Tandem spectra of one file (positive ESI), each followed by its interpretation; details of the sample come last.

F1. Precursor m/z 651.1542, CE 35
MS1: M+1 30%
Strong (over 15%)	271.054, 519.187 [C26H31O11+]
Weak (up to 15%)	433.118, 565.212
Interpretation: Level 4: C29H30O17 | [M+H]+. Elutes at 3173 s.

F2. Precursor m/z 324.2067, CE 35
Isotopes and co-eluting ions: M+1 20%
Strong (over 15%)	268.181 [C17H22N3+ (loss of C3H4O)]
Interpretation: Composition C20H26N3O+; not identified further. Estimated probability 0.92. Elutes at 2340 s.

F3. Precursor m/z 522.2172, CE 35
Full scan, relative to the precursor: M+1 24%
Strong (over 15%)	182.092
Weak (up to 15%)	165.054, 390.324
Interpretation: Ion C25H26F2N9O2+; neutral C25H25F2N9O2, RDBE 17; structure open. Elutes at 1439 s.

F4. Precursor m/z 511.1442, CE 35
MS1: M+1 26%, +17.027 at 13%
Strong (over 15%)	245.086, 263.063, 493.136 [C23H16F3N8O2+ (loss of H2O)]
Interpretation: The ion is best explained as C23H18F3N8O3+. Elutes at 2666 s.

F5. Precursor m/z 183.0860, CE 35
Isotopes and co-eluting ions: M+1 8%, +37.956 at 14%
Strong (over 15%)	147.006, 165.075 [C6H13O5+ (loss of H2O)]
Weak (up to 15%)	129.047
Interpretation: Composition C6H15O6+; not identified further. Estimated probability 0.96. Elutes at 737 s.
Ranked candidates for C6H14O6 [M+H]+: 26% Mannitol, OCC(O)C(O)C(O)C(O)CO; 74% something else

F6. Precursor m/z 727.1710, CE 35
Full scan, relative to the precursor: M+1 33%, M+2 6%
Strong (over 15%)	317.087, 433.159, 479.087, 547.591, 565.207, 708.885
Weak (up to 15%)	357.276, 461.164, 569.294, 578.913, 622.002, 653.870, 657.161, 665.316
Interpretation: No annotation. Elutes at 2375 s.

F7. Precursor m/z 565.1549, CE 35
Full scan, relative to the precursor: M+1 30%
Strong (over 15%)	271.113, 433.113 [C21H21O10+], 434.122 [C21H22O10+•]
Weak (up to 15%)	272.197, 403.223
Interpretation: Composition C26H29O14+; not identified further. Likely class: Flavonoids. Estimated probability 0.94. Elutes at 2705 s.

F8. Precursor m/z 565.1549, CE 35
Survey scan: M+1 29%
Strong (over 15%)	271.112 [C20H15O+], 433.128 [C25H21O7+], 434.142
Weak (up to 15%)	272.199, 403.219
Interpretation: Best ion formula, uncertain: C26H29O14+. Estimated probability 0.74. Elutes at 2708 s.
Ranked candidates for C26H28O14 [M+H]+: 26% Schaftoside, O=c1cc(-c2ccc(O)cc2)oc2c(C3OCC(O)C(O)C3O)c(O)c(C3OC(CO)C(O)C(O)C3O)c(O)c12; 3% O=c1cc(-c2ccc(O)cc2)oc2cc(OC3OC(COC4OCC(O)(CO)C4O)C(O)C(O)C3O)cc(O)c12; 3% Apiin, O=c1cc(-c2ccc(O)cc2)oc2cc(OC3OC(CO)C(O)C(O)C3OC3OCC(O)(CO)C3O)cc(O)c12; 68% something else

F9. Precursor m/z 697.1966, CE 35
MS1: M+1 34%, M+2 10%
Strong (over 15%)	271.087, 403.165 [C15H33O8P2+], 433.156, 565.173
Interpretation: Precursor ion composition C23H43N2O18P2+; no structure assigned. Elutes at 2596 s.

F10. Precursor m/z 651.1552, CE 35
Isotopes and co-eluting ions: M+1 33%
Strong (over 15%)	271.067 [C8H15O10+], 433.112 [C21H21O10+]
Weak (up to 15%)	272.071, 434.112
Interpretation: Composition C29H31O17+; not identified further. Estimated probability 0.92. Elutes at 2802 s.
Ranked candidates: 18% Apigenin 7-O-(6''-malonyl-apiosyl-glucoside), O=C(O)CC(=O)OCC1OC(OCC2OC(Oc3cc(O)c4c(=O)cc(-c5ccc(O)cc5)oc4c3)C(O)C(O)C2O)C(O)C1O as [M+H]+; 13% O=C(O)CC(=O)OCC1OC(Oc2cc3c(O)cc(O)cc3[o+]c2-c2ccc(O)cc2)C(OC2OCC(O)C(O)C2O)C(O)C1O as [M]+; 11% Malonylapiin, O=C(O)CC(=O)OCC1OC(Oc2cc(O)c3c(=O)cc(-c4ccc(O)cc4)oc3c2)C(OC2OCC(O)(CO)C2O)C(O)C1O as [M+H]+; 58% something else

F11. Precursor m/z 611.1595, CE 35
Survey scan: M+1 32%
Strong (over 15%)	287.095, 449.107 [C21H21O11+]
Interpretation: Composition C27H31O16+; not identified further. Estimated probability 0.91. Elutes at 2159 s.
Ranked candidates: 6% Luteolin-7,3'-di-O-glucoside, O=c1cc(-c2ccc(O)c(OC3OC(CO)C(O)C(O)C3O)c2)oc2cc(OC3OC(CO)C(O)C(O)C3O)cc(O)c12 as [M+H]+; 4% OCC1OC(Oc2ccc(-c3[o+]c4cc(O)cc(O)c4cc3OC3OC(CO)C(O)C(O)C3O)cc2O)C(O)C(O)C1O as [M]+; 90% something else

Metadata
Listed for the study as a whole: Petroselinum crispum, blank sample
Mass spectrometer: LTQ-FT (Thermo Fisher Scientific)
Sample: tissue: root; cultivar: Paramount; treatment: cultivation shelf grown, 34S labeled
Title: LC-MS analysis of parsley
